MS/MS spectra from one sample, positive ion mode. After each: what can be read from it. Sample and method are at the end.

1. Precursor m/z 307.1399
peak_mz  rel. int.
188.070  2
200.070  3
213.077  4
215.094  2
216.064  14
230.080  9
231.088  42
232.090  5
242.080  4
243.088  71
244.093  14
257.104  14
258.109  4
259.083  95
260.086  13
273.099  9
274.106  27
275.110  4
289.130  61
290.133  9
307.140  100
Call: Ion C14H19N4O4+, likely [M+H]+ of C14H18N4O4; structure open. Class: Phenol ethers. Confidence 0.99. Eluted at 95 s.
Structure candidates for C14H18N4O4 [M+H]+, most likely first: Trimethoprim impurity c, COc1cc(C(O)c2cnc(N)nc2N)cc(OC)c1OC (18%); COc1cc(OC)c(C(O)c2cnc(N)nc2N)cc1OC (in silico) (11%); none of these (71%)

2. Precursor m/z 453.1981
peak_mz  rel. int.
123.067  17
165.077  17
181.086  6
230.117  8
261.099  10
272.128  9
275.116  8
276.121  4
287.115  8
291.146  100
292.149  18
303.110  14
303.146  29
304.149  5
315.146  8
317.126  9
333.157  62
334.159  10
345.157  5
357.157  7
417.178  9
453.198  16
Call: Ion C20H29N4O8+, likely [M+H]+ of C20H28N4O8; structure open. Confidence 0.95. Eluted at 138 s.
Structure candidates for C20H28N4O8 [M+H]+, most likely first: COc1cc(Cc2cnc(NC3OC(CO)C(O)C(O)C3O)nc2N)cc(OC)c1OC (31%); none of these (69%)

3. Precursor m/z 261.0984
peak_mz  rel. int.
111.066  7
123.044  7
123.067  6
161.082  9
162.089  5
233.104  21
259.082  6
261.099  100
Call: The ion is C12H13N4O3+. Confidence 0.98. Eluted at 173 s.

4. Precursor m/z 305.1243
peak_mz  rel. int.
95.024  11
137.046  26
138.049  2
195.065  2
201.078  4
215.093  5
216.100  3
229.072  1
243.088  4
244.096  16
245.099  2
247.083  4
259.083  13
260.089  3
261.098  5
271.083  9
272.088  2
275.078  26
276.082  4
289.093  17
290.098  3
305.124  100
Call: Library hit: 5-(3,4,5-Trimethoxybenzoyl)-2,4-pyrimidinediamine; C14H16N4O4; [M+H]+; COc1cc(C(=O)c2cnc(N)nc2N)cc(OC)c1OC. Regioisomers cannot be ruled out by MS2. Class: Organic oxygen compounds / Organooxygen compounds. Eluted at 261 s.

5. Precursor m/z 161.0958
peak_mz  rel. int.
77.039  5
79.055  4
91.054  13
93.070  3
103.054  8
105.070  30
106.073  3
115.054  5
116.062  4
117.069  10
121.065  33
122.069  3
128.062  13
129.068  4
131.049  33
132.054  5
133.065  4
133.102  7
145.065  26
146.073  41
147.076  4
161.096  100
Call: The ion is C11H13O+. Confidence 1.00. Eluted at 546 s.

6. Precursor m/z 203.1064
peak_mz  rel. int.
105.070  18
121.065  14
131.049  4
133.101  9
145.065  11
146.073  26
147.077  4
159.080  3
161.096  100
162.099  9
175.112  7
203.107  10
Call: The ion is C13H15O2+. Confidence 1.00. Eluted at 549 s.

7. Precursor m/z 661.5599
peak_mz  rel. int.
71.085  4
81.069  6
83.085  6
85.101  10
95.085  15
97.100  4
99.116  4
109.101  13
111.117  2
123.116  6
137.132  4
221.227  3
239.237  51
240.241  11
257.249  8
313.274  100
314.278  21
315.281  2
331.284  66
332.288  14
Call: The ion is C38H77O8+. Class: Glycerolipids. Confidence 1.00. Eluted at 882 s.

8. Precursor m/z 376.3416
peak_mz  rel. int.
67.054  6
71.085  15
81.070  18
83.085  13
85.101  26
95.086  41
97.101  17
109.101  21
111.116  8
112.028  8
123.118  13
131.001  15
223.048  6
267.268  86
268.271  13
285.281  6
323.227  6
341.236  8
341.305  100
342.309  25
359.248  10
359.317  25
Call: [M+NH4]+ of C21H42O4. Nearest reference: MG 18:0; the fit is partial. The spectrum gives chain length, not branching or attachment site. Class: monoacylglycerol. Eluted at 976 s.

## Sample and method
Mass spectrometer: impact II
Preparation in this study: Cultures extracted with ethyl acetate or C18 SPE; extracts analysed by UPLC-HRMS/MS on a Bruker impact II in positive mode.
Extract: C18 SPE
Run type: medium control
Method: positive mode, impact II
Medium: synthetic CF sputum medium (SCFM2)
Dataset: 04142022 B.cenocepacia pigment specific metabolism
Keywords: Burkholderia cenocepacia, pyomelanin, biotransformation, methylthiolation, SCFM2
